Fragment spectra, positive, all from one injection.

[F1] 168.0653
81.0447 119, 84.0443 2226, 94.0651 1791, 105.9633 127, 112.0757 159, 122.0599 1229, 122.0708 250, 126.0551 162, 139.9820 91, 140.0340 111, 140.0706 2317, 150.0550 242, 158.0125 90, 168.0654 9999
The ion is C8H10NO3+. (p = 0.99). RT 3.0 min.
Annotated peaks: 84.0443: C4H6NO+; 94.0651: C6H8N+; 112.0757: C6H10NO+; 122.0599: C7H8NO+; 126.0551: C6H8NO2+; 140.0340: C6H6NO3+; 140.0706: C7H10NO2+; 150.0550: C8H8NO2+; 168.0654: C8H10NO3+ (precursor)

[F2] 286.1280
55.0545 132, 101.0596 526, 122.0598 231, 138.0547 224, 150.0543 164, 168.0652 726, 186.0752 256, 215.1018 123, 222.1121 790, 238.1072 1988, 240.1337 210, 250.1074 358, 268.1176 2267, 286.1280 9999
Formula C13H19NO6 ([M+H]+), rings plus double bonds: 5. No structure assigned. RT 3.0 min.
Annotated peaks: 55.0545: C4H7+; 101.0596: C5H9O2+; 122.0598: C7H8NO+; 138.0547: C7H8NO2+; 150.0543: C8H8NO2+; 168.0652: C8H10NO3+; 186.0752: C8H12NO4+; 222.1121: C12H16NO3+; 238.1072: C12H16NO4+; 250.1074: C13H16NO4+; 268.1176: C13H18NO5+; 286.1280: C13H20NO6+ (precursor)

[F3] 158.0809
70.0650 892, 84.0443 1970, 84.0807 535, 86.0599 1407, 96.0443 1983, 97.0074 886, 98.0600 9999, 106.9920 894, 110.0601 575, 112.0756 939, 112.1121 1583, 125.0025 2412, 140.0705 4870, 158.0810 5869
The ion is C7H12NO3+. (p = 1.00). RT 3.0 min.
Annotated peaks: 70.0650: C4H8N+; 84.0443: C4H6NO+; 84.0807: C5H10N+; 86.0599: C4H8NO+; 96.0443: C5H6NO+; 98.0600: C5H8NO+; 110.0601: C6H8NO+; 112.0756: C6H10NO+; 140.0705: C7H10NO2+; 158.0810: C7H12NO3+ (precursor)

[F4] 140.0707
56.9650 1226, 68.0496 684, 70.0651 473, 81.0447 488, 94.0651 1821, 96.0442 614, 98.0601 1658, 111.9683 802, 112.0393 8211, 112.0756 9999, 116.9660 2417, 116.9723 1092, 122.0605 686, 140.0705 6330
The ion is C7H10NO2+. (p = 1.00). RT 3.0 min.
Annotated peaks: 68.0496: C4H6N+; 70.0651: C4H8N+; 94.0651: C6H8N+; 96.0442: C5H6NO+; 98.0601: C5H8NO+; 112.0393: C5H6NO2+; 112.0756: C6H10NO+; 122.0605: C7H8NO+; 140.0705: C7H10NO2+ (precursor)

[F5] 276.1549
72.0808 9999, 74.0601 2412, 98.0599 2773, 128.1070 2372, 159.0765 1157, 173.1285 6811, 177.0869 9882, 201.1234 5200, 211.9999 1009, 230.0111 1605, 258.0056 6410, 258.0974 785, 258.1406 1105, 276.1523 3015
C11H22N3O5+; most likely C11H21N3O5 as [M+H]+. No structure assigned. Class: Carboxylic acids and derivatives. (p = 0.96). RT 3.0 min.
Annotated peaks: 72.0808: C4H10N+; 74.0601: C3H8NO+; 98.0599: C5H8NO+; 128.1070: C7H14NO+; 159.0765: C6H11N2O3+; 173.1285: C8H17N2O2+; 177.0869: C6H13N2O4+; 201.1234: C9H17N2O3+; 276.1523: C11H22N3O5+ (precursor)
Structure candidates for C11H21N3O5 [M+H]+, most likely first: Val-Thr-Gly, CC(C)C(N)C(=O)NC(C(=O)NCC(=O)O)C(C)O 44%; not listed 56%

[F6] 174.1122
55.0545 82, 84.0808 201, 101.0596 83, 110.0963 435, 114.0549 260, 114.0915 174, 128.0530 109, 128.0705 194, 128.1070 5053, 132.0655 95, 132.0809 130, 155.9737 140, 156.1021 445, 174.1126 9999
C8H16NO3+; most likely C8H15NO3 as [M+H]+. No structure assigned. (p = 0.71). RT 3.0 min.
Annotated peaks: 110.0963: C7H12N+; 114.0549: C5H8NO2+; 128.1070: C7H14NO+; 156.1021: C8H14NO2+; 174.1126: C8H16NO3+ (precursor)
Structure candidates for C8H15NO3 [M+H]+, most likely first: 3-methyl-2-(2-oxopropylamino)butanoic acid, CC(=O)CNC(C(=O)O)C(C)C 14%; N-acetyl-l-leucine, CC(=O)NC(CC(C)C)C(=O)O 5%; not listed 81%

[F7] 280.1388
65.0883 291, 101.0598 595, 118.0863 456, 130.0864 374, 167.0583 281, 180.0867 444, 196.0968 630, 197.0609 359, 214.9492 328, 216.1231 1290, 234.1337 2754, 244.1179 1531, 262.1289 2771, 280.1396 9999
C11H22NO7+; most likely C11H21NO7 as [M+H]+. No structure assigned. Class: Carboxylic acids and derivatives. (p = 0.97). RT 3.0 min.
Annotated peaks: 101.0598: C5H9O2+; 118.0863: C5H12NO2+; 130.0864: C6H12NO2+; 167.0583: C8H9NO3+•; 180.0867: C6H14NO5+; 196.0968: C10H14NO3+; 216.1231: C10H18NO4+; 234.1337: C10H20NO5+; 244.1179: C11H18NO5+; 262.1289: C11H20NO6+; 280.1396: C11H22NO7+ (precursor)

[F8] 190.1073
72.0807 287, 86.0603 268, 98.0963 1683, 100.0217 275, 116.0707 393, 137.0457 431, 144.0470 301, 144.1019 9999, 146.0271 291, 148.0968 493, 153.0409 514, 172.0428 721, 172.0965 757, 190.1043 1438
The ion is C8H16NO4+. Class: Carboxylic acids and derivatives. (p = 1.00). RT 3.0 min.
Annotated peaks: 98.0963: C6H12N+; 144.1019: C7H14NO2+; 148.0968: C6H14NO3+; 172.0965: C8H14NO3+

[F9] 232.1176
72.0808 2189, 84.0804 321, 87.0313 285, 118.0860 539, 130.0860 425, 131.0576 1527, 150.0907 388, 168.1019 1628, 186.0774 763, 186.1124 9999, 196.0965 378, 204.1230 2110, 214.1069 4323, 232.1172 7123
The ion is C10H18NO5+. Class: Carboxylic acids and derivatives. (p = 1.00). RT 3.1 min.
Annotated peaks: 72.0808: C4H10N+; 118.0860: C5H12NO2+; 130.0860: C6H12NO2+; 168.1019: C9H14NO2+; 186.1124: C9H16NO3+; 204.1230: C9H18NO4+; 214.1069: C10H16NO4+; 232.1172: C10H18NO5+ (precursor)

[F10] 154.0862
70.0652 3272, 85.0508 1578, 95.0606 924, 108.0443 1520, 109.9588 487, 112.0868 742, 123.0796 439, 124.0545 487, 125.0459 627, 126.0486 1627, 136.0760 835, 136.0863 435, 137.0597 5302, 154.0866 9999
The ion is C8H12NO2+. (p = 1.00). RT 3.1 min.
Annotated peaks: 70.0652: C4H8N+; 108.0443: C6H6NO+; 136.0760: C8H10NO+; 137.0597: C8H9O2+; 154.0866: C8H12NO2+ (precursor)
Structure candidates for C8H11NO2 [M+H]+, most likely first: Dopamine, NCCc1ccc(O)c(O)c1 22%; not listed 78%

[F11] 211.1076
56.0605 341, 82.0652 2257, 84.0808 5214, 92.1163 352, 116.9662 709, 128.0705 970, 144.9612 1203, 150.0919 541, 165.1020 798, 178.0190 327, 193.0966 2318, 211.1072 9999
C10H15N2O3+; most likely C10H14N2O3 as [M+H]+. No structure assigned. (p = 0.92). RT 3.1 min.
Annotated peaks: 82.0652: C5H8N+; 84.0808: C5H10N+; 128.0705: C6H10NO2+; 150.0919: C9H12NO+; 165.1020: C9H13N2O+; 193.0966: C10H13N2O2+; 211.1072: C10H15N2O3+ (precursor)

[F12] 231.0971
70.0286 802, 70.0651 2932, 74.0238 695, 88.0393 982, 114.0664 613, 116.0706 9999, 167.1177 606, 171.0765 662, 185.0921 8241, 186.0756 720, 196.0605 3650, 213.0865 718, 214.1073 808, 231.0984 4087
C9H15N2O5+; most likely C9H14N2O5 as [M+H]+. No structure assigned. Class: Carboxylic acids and derivatives. (p = 0.99). RT 3.1 min.
Annotated peaks: 70.0286: C3H4NO+; 70.0651: C4H8N+; 74.0238: C2H4NO2+; 88.0393: C3H6NO2+; 116.0706: C5H10NO2+; 171.0765: C7H11N2O3+; 185.0921: C8H13N2O3+; 186.0756: C8H12NO4+; 196.0605: C9H10NO4+; 213.0865: C9H13N2O4+; 231.0984: C9H15N2O5+ (precursor)
Structure candidates for C9H14N2O5 [M+H]+, most likely first: Aspartyl-proline, NC(CC(=O)O)C(=O)N1CCCC1C(=O)O 16%; NC(CC(=O)N1CCCC1C(=O)O)C(=O)O (in silico) 11%; not listed 73%

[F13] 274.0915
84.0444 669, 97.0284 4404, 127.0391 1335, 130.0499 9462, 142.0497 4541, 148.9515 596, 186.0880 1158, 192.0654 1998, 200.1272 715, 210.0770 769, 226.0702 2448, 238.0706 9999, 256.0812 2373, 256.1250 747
The ion is C11H16NO7+. Class: Carboxylic acids and derivatives. (p = 0.99). RT 3.1 min.
Annotated peaks: 84.0444: C4H6NO+; 97.0284: C5H5O2+; 127.0391: C6H7O3+; 130.0499: C5H8NO3+; 142.0497: C6H8NO3+; 192.0654: C10H10NO3+; 226.0702: C10H12NO5+; 238.0706: C11H12NO5+; 256.0812: C11H14NO6+
Structure candidates for C11H17NO8 [M+H-H2O]+, most likely first: N-Fructosyl pyroglutamate, O=C(O)C1CCC(=O)N1CC1(O)OC(CO)C(O)C1O 12%; O=C(O)C1CCC(=O)N1CC1(O)OCC(O)C(O)C1O 7%; O=C(CN1C(=O)CCC1C(=O)O)C(O)C(O)C(O)CO 4%; not listed 77%

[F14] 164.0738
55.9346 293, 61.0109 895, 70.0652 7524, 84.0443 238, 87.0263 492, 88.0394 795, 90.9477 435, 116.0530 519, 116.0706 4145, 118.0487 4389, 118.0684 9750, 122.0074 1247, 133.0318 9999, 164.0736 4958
The ion is C6H14NO2S+. Class: Carboxylic acids and derivatives. (p = 1.00). RT 3.2 min.
Annotated peaks: 61.0109: C2H5S+; 70.0652: C4H8N+; 87.0263: C4H7S+; 88.0394: C3H6NO2+; 116.0530: C5H10NS+; 116.0706: C5H10NO2+; 118.0684: C5H12NS+; 133.0318: C5H9O2S+; 164.0736: C6H14NO2S+ (precursor)

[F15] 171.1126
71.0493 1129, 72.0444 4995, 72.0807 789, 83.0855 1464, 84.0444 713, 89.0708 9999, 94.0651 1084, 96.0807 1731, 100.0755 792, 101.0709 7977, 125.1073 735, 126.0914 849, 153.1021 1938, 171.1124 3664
The ion is C8H15N2O2+. (p = 1.00). RT 3.2 min.
Annotated peaks: 71.0493: C4H7O+; 72.0444: C3H6NO+; 72.0807: C4H10N+; 83.0855: C6H11+; 84.0444: C4H6NO+; 89.0708: C3H9N2O+; 94.0651: C6H8N+; 96.0807: C6H10N+; 100.0755: C5H10NO+; 101.0709: C4H9N2O+; 125.1073: C7H13N2+; 126.0914: C7H12NO+; 153.1021: C8H13N2O+; 171.1124: C8H15N2O2+ (precursor)

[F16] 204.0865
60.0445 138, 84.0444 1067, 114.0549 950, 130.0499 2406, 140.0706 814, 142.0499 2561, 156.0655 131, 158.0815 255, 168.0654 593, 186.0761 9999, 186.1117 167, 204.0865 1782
The ion is C8H14NO5+. Class: Carboxylic acids and derivatives. (p = 1.00). RT 3.2 min.
Annotated peaks: 84.0444: C4H6NO+; 114.0549: C5H8NO2+; 130.0499: C5H8NO3+; 140.0706: C7H10NO2+; 142.0499: C6H8NO3+; 168.0654: C8H10NO3+; 186.0761: C8H12NO4+; 204.0865: C8H14NO5+ (precursor)

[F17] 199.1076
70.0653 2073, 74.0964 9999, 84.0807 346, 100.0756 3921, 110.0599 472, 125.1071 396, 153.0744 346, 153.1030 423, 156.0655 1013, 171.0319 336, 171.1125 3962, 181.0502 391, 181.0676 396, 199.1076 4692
C9H15N2O3+; most likely C9H14N2O3 as [M+H]+. No structure assigned. Class: Carboxylic acids and derivatives. (p = 0.70). RT 3.2 min.
Annotated peaks: 70.0653: C4H8N+; 74.0964: C4H12N+; 100.0756: C5H10NO+; 110.0599: C6H8NO+; 153.1030: C8H13N2O+; 156.0655: C7H10NO3+; 171.1125: C8H15N2O2+; 199.1076: C9H15N2O3+ (precursor)

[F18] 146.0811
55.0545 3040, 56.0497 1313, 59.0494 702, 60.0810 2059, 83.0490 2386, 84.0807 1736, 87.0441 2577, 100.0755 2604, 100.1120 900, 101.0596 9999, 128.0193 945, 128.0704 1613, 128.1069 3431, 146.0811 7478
The ion is C6H12NO3+. (p = 1.00). RT 3.2 min.
Annotated peaks: 55.0545: C4H7+; 56.0497: C3H6N+; 59.0494: C3H7O+; 60.0810: C3H10N+; 83.0490: C5H7O+; 84.0807: C5H10N+; 87.0441: C4H7O2+; 100.0755: C5H10NO+; 101.0596: C5H9O2+; 128.0704: C6H10NO2+; 146.0811: C6H12NO3+ (precursor)

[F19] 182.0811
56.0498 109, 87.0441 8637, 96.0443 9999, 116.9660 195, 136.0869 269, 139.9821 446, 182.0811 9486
The ion is C9H12NO3+. (p = 0.98). RT 3.2 min.
Annotated peaks: 87.0441: C4H7O2+; 96.0443: C5H6NO+; 182.0811: C9H12NO3+ (precursor)
Structure candidates for C9H11NO3 [M+H]+, most likely first: 4-(4-oxo-1-pyridinyl)butanoic acid, O=C(O)CCCn1ccc(=O)cc1 37%; O=C([O-])CCC[n+]1cccc(O)c1 (in silico) 3%; not listed 60%

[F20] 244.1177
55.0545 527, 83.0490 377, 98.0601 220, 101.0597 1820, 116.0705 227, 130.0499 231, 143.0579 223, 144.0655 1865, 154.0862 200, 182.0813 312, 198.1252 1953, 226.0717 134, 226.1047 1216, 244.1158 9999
Unknown. RT 3.3 min.

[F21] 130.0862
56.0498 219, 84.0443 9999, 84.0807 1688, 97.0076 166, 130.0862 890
The ion is C6H12NO2+. (p = 1.00). RT 3.3 min.
Annotated peaks: 84.0443: C4H6NO+; 84.0807: C5H10N+; 130.0862: C6H12NO2+ (precursor)

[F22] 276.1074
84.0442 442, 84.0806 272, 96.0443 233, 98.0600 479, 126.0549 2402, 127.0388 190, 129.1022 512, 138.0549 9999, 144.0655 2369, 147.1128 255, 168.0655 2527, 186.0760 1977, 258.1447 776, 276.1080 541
The ion is C11H18NO7+. Class: Organooxygen compounds. (p = 1.00). RT 3.3 min.
Annotated peaks: 84.0442: C4H6NO+; 98.0600: C5H8NO+; 126.0549: C6H8NO2+; 138.0549: C7H8NO2+; 144.0655: C6H10NO3+; 168.0655: C8H10NO3+; 186.0760: C8H12NO4+; 276.1080: C11H18NO7+ (precursor)

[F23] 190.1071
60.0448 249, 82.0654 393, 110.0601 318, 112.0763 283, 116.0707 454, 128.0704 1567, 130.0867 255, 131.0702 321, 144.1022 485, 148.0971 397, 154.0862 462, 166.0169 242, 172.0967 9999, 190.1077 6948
The ion is C8H16NO4+. (p = 1.00). RT 3.4 min.
Annotated peaks: 116.0707: C5H10NO2+; 128.0704: C6H10NO2+; 144.1022: C7H14NO2+; 154.0862: C8H12NO2+; 172.0967: C8H14NO3+; 190.1077: C8H16NO4+ (precursor)

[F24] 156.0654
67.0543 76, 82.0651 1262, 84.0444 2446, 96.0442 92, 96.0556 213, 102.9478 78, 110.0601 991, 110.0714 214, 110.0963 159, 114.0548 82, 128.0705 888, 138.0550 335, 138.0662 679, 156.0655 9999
The ion is C7H10NO3+. (p = 1.00). RT 3.4 min.
Annotated peaks: 82.0651: C5H8N+; 84.0444: C4H6NO+; 110.0601: C6H8NO+; 128.0705: C6H10NO2+; 138.0550: C7H8NO2+; 156.0655: C7H10NO3+ (precursor)

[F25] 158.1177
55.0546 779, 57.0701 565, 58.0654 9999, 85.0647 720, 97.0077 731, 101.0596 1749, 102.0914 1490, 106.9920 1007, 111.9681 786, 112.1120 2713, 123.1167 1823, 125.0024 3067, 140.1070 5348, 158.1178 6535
The ion is C8H16NO2+. (p = 0.99). RT 3.4 min.
Annotated peaks: 55.0546: C4H7+; 57.0701: C4H9+; 58.0654: C3H8N+; 85.0647: C5H9O+; 101.0596: C5H9O2+; 102.0914: C5H12NO+; 112.1120: C7H14N+; 140.1070: C8H14NO+; 158.1178: C8H16NO2+ (precursor)

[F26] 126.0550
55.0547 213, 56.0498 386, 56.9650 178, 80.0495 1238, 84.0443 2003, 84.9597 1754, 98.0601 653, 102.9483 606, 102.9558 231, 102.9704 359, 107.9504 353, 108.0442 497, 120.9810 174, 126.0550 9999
The ion is C6H8NO2+. (p = 0.95). RT 3.4 min.
Annotated peaks: 55.0547: C4H7+; 56.0498: C3H6N+; 80.0495: C5H6N+; 84.0443: C4H6NO+; 98.0601: C5H8NO+; 108.0442: C6H6NO+; 126.0550: C6H8NO2+ (precursor)

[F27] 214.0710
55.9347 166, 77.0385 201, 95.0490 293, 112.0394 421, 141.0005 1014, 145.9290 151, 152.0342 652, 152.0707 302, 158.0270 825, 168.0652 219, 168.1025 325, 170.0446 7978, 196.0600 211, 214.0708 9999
C9H12NO5+; most likely C9H11NO5 as [M+H]+. No structure assigned. (p = 0.70). RT 3.4 min.
Annotated peaks: 112.0394: C5H6NO2+; 152.0342: C7H6NO3+; 170.0446: C7H8NO4+; 214.0708: C9H12NO5+ (precursor)

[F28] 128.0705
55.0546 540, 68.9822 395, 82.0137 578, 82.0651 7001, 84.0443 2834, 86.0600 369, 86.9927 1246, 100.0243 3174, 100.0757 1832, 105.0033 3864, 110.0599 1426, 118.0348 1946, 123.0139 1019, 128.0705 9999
The ion is C6H10NO2+. (p = 0.97). RT 3.4 min.
Annotated peaks: 55.0546: C4H7+; 82.0651: C5H8N+; 84.0443: C4H6NO+; 86.0600: C4H8NO+; 100.0757: C5H10NO+; 110.0599: C6H8NO+; 128.0705: C6H10NO2+ (precursor)

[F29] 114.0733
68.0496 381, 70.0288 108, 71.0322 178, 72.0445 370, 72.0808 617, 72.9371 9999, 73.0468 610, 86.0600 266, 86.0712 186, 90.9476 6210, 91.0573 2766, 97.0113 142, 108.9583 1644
Unassigned. RT 3.4 min.

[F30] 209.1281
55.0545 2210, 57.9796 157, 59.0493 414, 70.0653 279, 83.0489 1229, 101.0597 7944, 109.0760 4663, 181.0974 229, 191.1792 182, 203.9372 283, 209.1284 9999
Tentative composition C11H17N2O2+. (p = 0.82). RT 3.5 min.
Annotated peaks: 55.0545: C4H7+; 59.0493: C3H7O+; 83.0489: C5H7O+; 101.0597: C5H9O2+; 109.0760: C6H9N2+; 209.1284: C11H17N2O2+ (precursor)

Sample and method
Organism or sample type: Homo sapiens
Treatment: omnivore diet
Extract: wet
Method: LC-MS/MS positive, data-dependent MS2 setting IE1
Material: stool
Data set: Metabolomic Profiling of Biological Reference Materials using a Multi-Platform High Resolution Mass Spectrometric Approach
